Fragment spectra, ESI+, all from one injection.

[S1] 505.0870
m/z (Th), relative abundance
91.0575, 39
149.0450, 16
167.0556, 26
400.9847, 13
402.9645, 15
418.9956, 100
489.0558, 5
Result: No annotation. Observed at 618 s.

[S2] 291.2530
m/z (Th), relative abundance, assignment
81.0701, 15, C6H9+
83.0857, 26, C6H11+
85.0649, 12, C5H9O+
85.1013, 52, C6H13+
89.0598, 100, 
95.0856, 20, C7H11+ loss of C9H24O4
97.1013, 19, C7H13+ loss of C9H22O4
107.0855, 14, C8H11+ loss of C8H24O4
109.1013, 26, C8H13+ loss of C8H22O4
119.0856, 14, C9H11+ loss of C7H24O4
121.1013, 15, C9H13+ loss of C7H22O4
123.1168, 11, C9H15+ loss of C7H20O4
133.0860, 20, 
133.1012, 14, C10H13+ loss of C6H22O4
151.0966, 51, C6H15O4+ loss of C10H20
157.1012, 11, 
163.0578, 14, 
171.1169, 15, 
175.0566, 16, 
177.0724, 13, 
189.0736, 38, 
191.1433, 13, 
203.0890, 86, 
217.1033, 20, 
231.1743, 16, 
259.1677, 31, 
273.1835, 25, 
273.2184, 14, 
Result: Likely formula C16H34O4 ([M+H]+, ion C16H35O4+). (p = 0.97). Observed at 618 s.
Possible structures for C16H34O4 [M+H]+ (probability): 2-[2-(2-decoxyethoxy)ethoxy]ethanol, CCCCCCCCCCOCCOCCOCCO: 0.10 | none of these: 0.90

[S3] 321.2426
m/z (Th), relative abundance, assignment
81.0701, 13, C6H9+
93.0700, 16, C7H9+
95.0856, 20, C7H11+
105.0699, 10, C8H9+
107.0856, 46, C8H11+
109.1013, 58, C8H13+
119.0856, 11, C9H11+
121.1012, 27, C9H13+
123.1169, 44, C9H15+ loss of C11H18O3
131.0857, 8, C10H11+ loss of C10H22O3
133.1012, 10, C10H13+ loss of C10H20O3
135.1169, 18, C10H15+ loss of C10H18O3
145.1013, 10, C11H13+ loss of C9H20O3
147.1169, 21, C11H15+ loss of C9H18O3
149.1326, 100, C11H17+ loss of C9H16O3
159.1170, 13, C12H15+ loss of C8H18O3
161.1326, 9, C12H17+ loss of C8H16O3
173.1326, 9, C13H17+ loss of C7H16O3
181.1224, 8, C11H17O2+ loss of C9H16O
187.1481, 11, C14H19+ loss of C6H14O3
201.1638, 12, C15H21+ loss of C5H12O3
245.1902, 9, C17H25O+ loss of C3H8O2
257.2266, 26, C19H29+ loss of CH2O2 + H2O
267.2109, 9, C20H27+ loss of 3 H2O
275.2371, 18, C19H31O+ loss of CH2O2
285.2214, 45, C20H29O+ loss of 2 H2O
303.2319, 93, C20H31O2+ loss of H2O
321.2415, 17, precursor
Result: Ion formula C20H33O3+; adduct and structure open. Likely class: Prenol lipids. (p = 1.00). Observed at 618 s.

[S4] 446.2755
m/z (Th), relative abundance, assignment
81.0701, 9, C6H9+
83.0493, 8, C5H7O+
85.0649, 6, C5H9O+
93.0699, 9, C7H9+
95.0855, 10, C7H11+
97.0648, 6, C6H9O+
101.0598, 13, C5H9O2+
107.0855, 11, C8H11+
109.1013, 10, C8H13+
111.0441, 21, C6H7O2+
119.0857, 7, C9H11+
121.1012, 9, C9H13+
123.0806, 6, C8H11O+
129.0546, 22, C6H9O3+
133.1012, 9, C10H13+
145.1014, 7, C11H13+
147.0654, 12, C6H11O4+
151.1118, 7, C10H15O+
168.1382, 7, C10H18NO+
179.1068, 7, C11H15O2+
186.1489, 10, C10H20NO2+
197.1174, 7, C11H17O3+
215.1278, 58, C11H19O4+
301.2016, 6, C16H29O5+ loss of C6H11NO3
318.2407, 28, 
334.0922, 11, 
390.1544, 10, 
429.2488, 100, C22H37O8+ loss of NH3
Result: Ion formula C22H40NO8+; adduct and structure open. (p = 0.99). Observed at 621 s.

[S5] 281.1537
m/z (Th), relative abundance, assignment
81.0701, 8, C6H9+
93.0700, 5, C7H9+ loss of C12H12O2
95.0856, 10, C7H11+ loss of C12H10O2
105.0700, 4, 
107.0855, 7, C8H11+ loss of C11H10O2
109.1013, 9, C8H13+ loss of C11H8O2
111.0805, 4, 
119.0856, 5, C9H11+ loss of C10H10O2
121.1012, 7, C9H13+ loss of C10H8O2
123.0805, 4, 
123.1168, 5, C9H15+ loss of C10H6O2
133.1012, 4, C10H13+ loss of C9H8O2
135.1168, 5, C10H15+ loss of C9H6O2
147.1169, 4, C11H15+ loss of C8H6O2
149.1326, 4, C11H17+ loss of C8H4O2
153.0911, 6, C9H13O2+ loss of C10H8
161.1327, 4, C12H17+ loss of C7H4O2
163.0754, 4, C10H11O2+ loss of C9H10
175.0755, 100, C11H11O2+ loss of C8H10
221.1335, 5, C17H17+ loss of C2H4O2
221.1900, 4, 
231.2109, 4, 
235.1121, 6, C17H15O+ loss of C2H6O
248.1198, 4, 
249.1849, 12, 
263.1432, 88, C19H19O+ loss of H2O
263.2008, 5, 
281.1535, 65, precursor
Result: Ion formula C19H21O2+; adduct and structure open. (p = 0.99). Observed at 622 s.

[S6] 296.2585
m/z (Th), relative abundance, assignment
79.0545, 19, C6H7+
81.0701, 60, C6H9+
83.0857, 28, C6H11+
93.0700, 34, C7H9+
95.0856, 62, C7H11+
97.0649, 10, C6H9O+ loss of C12H25NO
97.1012, 12, C7H13+ loss of C11H21NO2
107.0856, 35, C8H11+ loss of C10H23NO2
109.1013, 38, C8H13+ loss of C10H21NO2
119.0857, 10, C9H11+ loss of C9H23NO2
121.1012, 56, C9H13+ loss of C9H21NO2
123.1169, 24, C9H15+ loss of C9H19NO2
131.0856, 10, C10H11+ loss of C8H23NO2
133.1013, 10, C10H13+ loss of C8H21NO2
135.1169, 49, C10H15+ loss of C8H19NO2
137.1325, 15, C10H17+ loss of C8H17NO2
141.1275, 16, C9H17O+ loss of C9H17NO
147.1168, 10, C11H15+ loss of C7H19NO2
149.1326, 19, C11H17+ loss of C7H17NO2
153.1275, 62, C10H17O+ loss of C8H17NO
161.1327, 10, C12H17+ loss of C6H17NO2
163.1483, 11, C12H19+ loss of C6H15NO2
233.2267, 35, C17H29+ loss of CH5NO2
243.2109, 25, C18H27+ loss of 2 H2O + NH3
251.2372, 10, C17H31O+ loss of CH3NO
261.2215, 41, C18H29O+ loss of H2O + NH3
279.2321, 100, C18H31O2+ loss of NH3
296.2595, 28, precursor
Result: Ion formula C18H34NO2+; adduct and structure open. (p = 1.00). Observed at 623 s.

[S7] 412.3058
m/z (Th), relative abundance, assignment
81.0701, 15, C6H9+
93.0699, 4, 
95.0855, 7, C7H11+
98.0965, 21, C6H12N+
99.0805, 6, C6H11O+
107.0856, 4, C8H11+
109.1013, 5, C8H13+
111.0442, 4, 
116.1071, 9, C6H14NO+
121.1013, 4, 
133.1012, 4, 
137.1325, 5, C10H17+
149.0235, 5, C8H5O3+
198.1490, 24, C11H20NO2+
226.1440, 100, C12H20NO3+ loss of C11H22O2
258.1702, 80, C13H24NO4+ loss of C10H18O
394.3483, 8, 
Result: Ion formula C23H42NO5+; adduct and structure open. (p = 0.95). Observed at 623 s.

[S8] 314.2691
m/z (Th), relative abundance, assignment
81.0701, 40, C6H9+
85.0650, 17, C5H9O+
93.0699, 19, C7H9+
95.0856, 40, C7H11+
107.0856, 27, C8H11+
109.1013, 52, C8H13+
111.1170, 17, C8H15+
121.1012, 17, C9H13+ loss of C9H23NO3
123.1168, 31, C9H15+ loss of C9H21NO3
127.1118, 52, C8H15O+ loss of C10H21NO2
133.1013, 15, C10H13+ loss of C8H23NO3
135.0806, 13, C9H11O+ loss of C9H25NO2
135.1168, 31, C10H15+ loss of C8H21NO3
137.0962, 16, C9H13O+ loss of C9H23NO2
147.1169, 15, C11H15+ loss of C7H21NO3
149.0962, 13, C10H13O+ loss of C8H23NO2
149.1328, 17, C11H17+ loss of C7H19NO3
151.1119, 15, C10H15O+ loss of C8H21NO2
153.1276, 27, C10H17O+ loss of C8H19NO2
165.1275, 13, C11H17O+ loss of C7H19NO2
170.1540, 56, C10H20NO+ loss of C8H16O2
186.1490, 36, C10H20NO2+ loss of C8H16O
187.1329, 22, C10H19O3+ loss of C8H17N
261.2215, 24, C18H29O+ loss of 2 H2O + NH3
265.1804, 15, 
279.2320, 100, C18H31O2+ loss of H2O + NH3
297.2065, 27, 
297.2428, 43, C18H33O3+ loss of NH3
Result: Ion formula C18H36NO3+; adduct and structure open. (p = 1.00). Observed at 624 s.

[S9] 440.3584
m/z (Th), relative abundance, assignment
85.1013, 19, C6H13+
89.0598, 100, C4H9O2+
133.0859, 57, C6H13O3+
177.1122, 16, C8H17O4+
195.1227, 3, 
229.2164, 5, C14H29O2+
239.1489, 3, 
283.1752, 23, C12H27O7+ loss of C10H23N
423.3319, 13, C22H47O7+ loss of NH3
Result: Likely formula C22H46O7 ([M+NH4]+, ion C22H50NO7+). Likely class: Organooxygen compounds. (p = 1.00). Observed at 625 s.
Possible structures for C22H46O7 [M+NH4]+ (probability): CCCCCCCCCCOCCOCCOCCOCCOCCOCCO: 0.45 | CC(C)CCCCCCCOCCOCCOCCOCCOCCOCCO: 0.06 | none of these: 0.49

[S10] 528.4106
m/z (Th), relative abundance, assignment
81.0701, 12, C6H9+
83.0493, 7, C5H7O+
83.0857, 8, C6H11+
85.0648, 7, C5H9O+
85.1014, 23, C6H13+
87.0441, 8, C4H7O2+
89.0598, 100, C4H9O2+
93.0700, 9, C7H9+
95.0495, 7, C6H7O+
95.0856, 15, C7H11+
105.0698, 7, C8H9+
107.0857, 12, C8H11+
109.0650, 9, C7H9O+
109.1011, 13, C8H13+
117.0910, 11, C6H13O2+
119.0857, 9, C9H11+
121.1016, 8, C9H13+
123.0806, 10, C8H11O+
125.0961, 8, C8H13O+
133.0861, 63, C6H13O3+
133.1009, 11, C10H13+
135.0803, 7, C9H11O+
145.1014, 9, C11H13+
149.0961, 8, C10H13O+
159.1169, 7, C12H15+
177.1123, 17, C8H17O4+
371.2283, 10, C16H35O9+ loss of C10H23N
511.3842, 8, C26H55O9+ loss of NH3
Result: Likely formula C26H54O9 ([M+NH4]+, ion C26H58NO9+). Likely class: Organooxygen compounds. (p = 0.95). Observed at 625 s.
Possible structures for C26H54O9 [M+NH4]+ (probability): CCCCCCCCCCOCCOCCOCCOCCOCCOCCOCCOCCO: 0.46 | CC(C)CCCCCCCOCCOCCOCCOCCOCCOCCOCCOCCO: 0.05 | none of these: 0.49

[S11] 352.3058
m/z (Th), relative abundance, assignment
85.1013, 19, C6H13+
89.0598, 100, 
107.0703, 7, C4H11O3+
133.0859, 52, 
151.0966, 9, C6H15O4+
177.1122, 11, 
195.1228, 82, C8H19O5+ loss of C10H23N
335.2794, 24, C18H39O5+ loss of NH3
Result: Likely formula C18H38O5 ([M+NH4]+, ion C18H42NO5+). Likely class: Organooxygen compounds. (p = 0.99). Observed at 626 s.
Possible structures for C18H38O5 [M+NH4]+ (probability): 2-[2-[2-(2-decoxyethoxy)ethoxy]ethoxy]ethanol, CCCCCCCCCCOCCOCCOCCOCCO: 0.37 | 2-[2-[2-[2-(8-methylnonoxy)ethoxy]ethoxy]ethoxy]ethanol, CC(C)CCCCCCCOCCOCCOCCOCCO: 0.05 | none of these: 0.58

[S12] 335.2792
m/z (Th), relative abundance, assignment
83.0857, 4, C6H11+
85.1013, 23, 
89.0598, 100, 
107.0704, 5, C4H11O3+
133.0860, 36, 
151.0966, 5, C6H15O4+ loss of C12H24O
177.1123, 6, 
195.1228, 21, C8H19O5+ loss of C10H20
233.1539, 3, 
335.2799, 6, precursor
Result: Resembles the [M+H]+ spectrum of Tetraethyleneglycol monobutyl ether (CCCCOCCOCCOCCOCCO, m/z 251.1853); the precursor differs by +C6H12. Ion C18H39O5+, neutral C18H38O5. The formula is firmer than the structure. Co-elutes with S11, which gives this ion as a fragment: possibly formed in the source. Observed at 626 s.

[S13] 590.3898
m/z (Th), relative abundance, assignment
87.0442, 53, C4H7O2+
89.0598, 16, C4H9O2+
103.0390, 100, C4H7O3+
103.0753, 3, 
121.0648, 17, C8H9O+
131.0703, 22, C6H11O3+
133.0860, 14, C6H13O3+
135.0805, 6, C9H11O+
147.0654, 10, C6H11O4+
147.0806, 9, C10H11O+
149.0963, 4, 
165.0911, 15, C10H13O2+
175.0967, 16, C8H15O4+
179.1067, 3, 
191.0914, 4, C8H15O5+
209.1175, 6, C12H17O3+
219.1224, 4, C10H19O5+
233.1902, 19, C16H25O+
235.1159, 7, 
277.2165, 27, C18H29O2+
321.2430, 5, C20H33O3+
329.1962, 5, C17H29O6+
461.2383, 10, C22H37O10+ loss of C8H19N
573.3646, 5, C30H53O10+ loss of NH3
590.3907, 12, precursor
Result: Likely formula C30H52O10 ([M+NH4]+, ion C30H56NO10+). Likely class: Benzene and substituted derivatives. (p = 0.99). Observed at 627 s.
Possible structures for C30H52O10 [M+NH4]+ (probability): CC(C)(C)CC(C)(C)c1ccc(OCCOCCOCCOCCOCCOCCOCCOCC(=O)O)cc1 (in silico): 0.18 | CCCCCCCCc1ccc(OCCOCCOCCOCCOCCOCCOCCOCC(=O)O)cc1: 0.07 | none of these: 0.75

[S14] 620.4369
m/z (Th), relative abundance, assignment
87.0442, 19, C4H7O2+
89.0598, 100, C4H9O2+
91.0579, 8, 
93.0700, 4, C7H9+
107.0857, 4, 
119.0858, 4, C9H11+
121.0649, 26, C8H9O+
131.0705, 8, C6H11O3+
133.0860, 79, C6H13O3+
135.0808, 4, C9H11O+
147.0806, 17, C10H11O+
149.0963, 6, C10H13O+
163.1122, 5, C11H15O+
165.0911, 18, C10H13O2+
175.0965, 4, C8H15O4+
177.1125, 23, C8H17O4+
191.1070, 5, C12H15O2+
209.1170, 7, C12H17O3+
221.1381, 4, C10H21O5+
233.1903, 34, C16H25O+
259.2067, 4, C18H27O+
277.2166, 49, C18H29O2+
321.2426, 11, C20H33O3+
462.9497, 8, 
491.2852, 10, C24H43O10+ loss of C8H19N
551.0190, 7, 
603.4114, 21, C32H59O10+ loss of NH3
620.4431, 15, precursor
Result: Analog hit: Nonoxynol-9 | CCCCCCCCCc1ccc(OCCOCCOCCOCCOCCOCCOCCOCCOCCO)cc1 | [M+NH4]+ | delta -14.0157 | -CH2. Formula C32H58O10, [M+NH4]+. Reads as one CH2 fewer (demethylated form or lower homolog). The link is tentative. Observed at 628 s.

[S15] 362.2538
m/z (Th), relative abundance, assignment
81.0700, 4, 
83.0492, 17, C5H7O+
93.0699, 3, 
95.0855, 5, C7H11+
97.0648, 14, C6H9O+
101.0597, 24, C5H9O2+
107.0855, 5, C8H11+
111.0440, 100, C6H7O2+
115.0753, 49, C6H11O2+
129.0546, 63, C6H9O3+
135.1167, 24, C10H15+
143.0702, 58, C7H11O3+
147.0651, 20, C6H11O4+
153.1273, 43, C10H17O+
161.0808, 65, C7H13O4+
185.1535, 30, C11H21O2+ loss of C7H15NO4
203.1641, 5, C11H23O3+ loss of C7H13NO3
281.1747, 14, C16H25O4+ loss of C2H11NO2
295.1907, 4, C17H27O4+ loss of CH9NO2
299.1849, 9, C16H27O5+ loss of C2H9NO
313.2012, 10, C17H29O5+ loss of CH7NO
331.2115, 18, C17H31O6+ loss of CH5N
Result: Ion formula C18H36NO6+; adduct and structure open. Likely class: Fatty Acyls. (p = 1.00). Observed at 629 s.

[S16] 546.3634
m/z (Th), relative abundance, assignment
81.0700, 6, C6H9+
87.0442, 58, C4H7O2+
89.0598, 20, C4H9O2+
93.0700, 8, C7H9+
95.0856, 7, C7H11+
103.0390, 100, C4H7O3+
107.0855, 9, C8H11+
109.1012, 5, C8H13+
119.0856, 7, C9H11+
121.0649, 25, C8H9O+
131.0704, 34, C6H11O3+
133.0860, 14, C6H13O3+
133.1013, 6, C10H13+
135.0804, 12, C9H11O+
147.0660, 8, C6H11O4+
147.0810, 10, C10H11O+
149.0960, 6, C10H13O+
165.0912, 21, C10H13O2+
175.0972, 15, C8H15O4+
179.1069, 8, C11H15O2+
209.1166, 7, C12H17O3+
233.1904, 17, C16H25O+
235.1160, 6, 
277.2166, 21, C18H29O2+
285.1700, 12, C15H25O5+
321.2435, 6, C20H33O3+
417.2128, 20, C20H33O9+ loss of C8H19N
546.3669, 12, precursor
Result: Likely formula C28H48O9 ([M+NH4]+, ion C28H52NO9+). Likely class: Benzene and substituted derivatives. (p = 0.98). Observed at 629 s.
Possible structures for C28H48O9 [M+NH4]+ (probability): CC(C)(C)CC(C)(C)c1ccc(OCCOCCOCCOCCOCCOCCOCC(=O)O)cc1 (in silico): 0.22 | CCCCCCCCc1ccc(OCCOCCOCCOCCOCCOCCOCC(=O)O)cc1: 0.06 | none of these: 0.72

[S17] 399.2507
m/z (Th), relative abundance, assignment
83.0857, 24, C6H11+
98.9842, 18, H4O4P+
101.0961, 26, C6H13O+ from *CCOCCCC
124.9999, 7, C2H6O4P+
143.0105, 17, C2H8O5P+
199.0730, 100, C6H16O5P+
243.0993, 3, C8H20O6P+ loss of C10H20O
299.1620, 40, C12H28O6P+ from *OP(=O)(OCCOCCCC)OCCOCCCC
399.2512, 6, precursor
Result: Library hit: Tri(butoxyethyl)phosphate; C18H39O7P; [M+H]+; C(CCC)OCCOP(=O)(OCCOCCCC)OCCOCCCC. Belongs to Organic acids and derivatives > Organic phosphoric acids and derivatives. Observed at 630 s.

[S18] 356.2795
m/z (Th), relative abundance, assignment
89.0598, 24, 
93.0699, 7, C7H9+
95.0492, 3, 
121.0648, 62, C8H9O+
133.0860, 17, 
139.0754, 7, C8H11O2+
147.0805, 4, 
165.0911, 47, C10H13O2+ loss of C10H25NO2
209.1174, 4, 
227.1279, 100, C12H19O4+ loss of C8H19N
Result: Ion formula C20H38NO4+; adduct and structure open. Likely class: Benzene and substituted derivatives. (p = 1.00). Observed at 630 s.

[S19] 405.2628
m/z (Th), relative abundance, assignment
109.1012, 18, C8H13+
127.1118, 24, C8H15O+
149.0234, 100, C8H5O3+
167.0339, 10, C8H7O4+
405.2599, 5, precursor
Result: Likely formula C24H36O5 ([M+H]+, ion C24H37O5+). Likely class: Benzene and substituted derivatives. (p = 0.98). Observed at 632 s.
Possible structures for C24H36O5 [M+H]+ (probability): 2-O-octanoyl 1-O-octyl benzene-1,2-dicarboxylate, CCCCCCCCOC(=O)c1ccccc1C(=O)OC(=O)CCCCCCC: 0.07 | CCCCC(CC)COC(=O)c1ccccc1C(=O)OCC(CC)CCC(C)=O (in silico): 0.05 | CCCCCCCCOC(=O)c1ccccc1C(=O)OCCCCCCCC=O (in silico): 0.03 | none of these: 0.85

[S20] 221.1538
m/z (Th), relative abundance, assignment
93.0699, 1, C7H9+ loss of C7H12O2
95.0856, 3, C7H11+ loss of C7H10O2
105.0698, 1, 
107.0855, 10, C8H11+ loss of C6H10O2
109.1012, 3, C8H13+ loss of C6H8O2
119.0856, 5, C9H11+ loss of C5H10O2
121.1012, 2, C9H13+ loss of C5H8O2
123.0804, 3, C8H11O+ loss of C6H10O
133.1012, 1, C10H13+ loss of C4H8O2
135.0805, 3, C9H11O+ loss of C5H10O
135.1167, 2, C10H15+ loss of C4H6O2
137.0961, 4, C9H13O+ loss of C5H8O
137.1324, 1, 
147.0805, 5, C10H11O+ loss of C4H10O
153.0910, 27, C9H13O2+ loss of C5H8
161.1326, 2, C12H17+ loss of C2H4O2
163.1118, 3, C11H15O+ loss of C3H6O
165.0911, 34, C10H13O2+ loss of C4H8
170.1090, 2, 
179.1431, 8, C12H19O+ loss of C2H2O
185.1325, 4, C14H17+ loss of 2 H2O
188.1197, 1, 
193.1587, 37, C13H21O+ loss of CO
203.1431, 12, C14H19O+ loss of H2O
221.1537, 100, precursor
Result: Ion formula C14H21O2+; adduct and structure open. (p = 1.00). Observed at 634 s.

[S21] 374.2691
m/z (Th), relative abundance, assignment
79.0544, 11, C6H7+
81.0701, 18, C6H9+
86.0965, 44, C5H12N+
91.0540, 13, C7H7+
93.0699, 19, C7H9+
95.0491, 16, C6H7O+
95.0855, 21, C7H11+
105.0699, 26, C8H9+
107.0855, 23, C8H11+
109.1012, 20, C8H13+
119.0855, 24, C9H11+
121.1011, 18, C9H13+
123.1168, 9, C9H15+
125.0835, 15, 
126.0913, 24, C7H12NO+
131.0855, 13, C10H11+
133.1012, 17, C10H13+
135.1167, 12, C10H15+
145.1012, 25, C11H13+
147.1169, 16, C11H15+
154.1227, 11, C9H16NO+
159.1169, 20, C12H15+
173.1325, 12, C13H17+
185.1172, 10, C10H17O3+ loss of C13H19N
186.1490, 14, C10H20NO2+ loss of C13H16O
226.1438, 100, C12H20NO3+ loss of C11H16
243.1745, 9, C17H23O+ loss of C6H13NO2
374.2695, 73, precursor
Result: Ion formula C23H36NO3+; adduct and structure open. (p = 1.00). Observed at 634 s.

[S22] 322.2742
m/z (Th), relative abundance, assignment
81.0701, 10, C6H9+
85.1013, 22, C6H13+
89.0598, 48, 
91.0540, 9, C7H7+
93.0699, 100, C7H9+
95.0855, 15, C7H11+
105.0699, 10, C8H9+
107.0855, 11, C8H11+
109.1011, 13, C8H13+
110.0968, 12, C7H12N+
119.0857, 8, C9H11+
123.1169, 9, C9H15+ loss of C11H21NO2
133.1012, 99, C10H13+ loss of C10H23NO2
150.1275, 15, C10H16N+ loss of C10H20O2
151.0972, 44, 
151.1123, 67, C10H15O+ loss of C10H21NO
157.1221, 9, C9H17O2+ loss of C11H19N
168.1383, 26, C10H18NO+ loss of C10H18O
172.1697, 82, C10H22NO+ loss of C10H14O
278.1905, 13, 
281.0509, 9, 
283.0309, 12, 
287.2018, 13, 
299.0619, 79, 
304.2353, 8, 
305.2175, 9, 
305.2728, 12, 
322.2778, 23, precursor
Result: Ion formula C20H36NO2+; adduct and structure open. (p = 0.99). Observed at 635 s.

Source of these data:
Source given for the study: environmental samples
Acquired on: Q Exactive
Study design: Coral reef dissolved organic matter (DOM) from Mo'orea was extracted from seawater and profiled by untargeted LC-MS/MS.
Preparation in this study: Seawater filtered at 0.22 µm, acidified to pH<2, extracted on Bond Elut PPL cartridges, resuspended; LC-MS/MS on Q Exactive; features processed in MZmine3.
Material: seawater DOM (PPL extract)
Setting: coral reef, Mo'orea
Method: Q Exactive LC-MS/MS, PPL extract
Project: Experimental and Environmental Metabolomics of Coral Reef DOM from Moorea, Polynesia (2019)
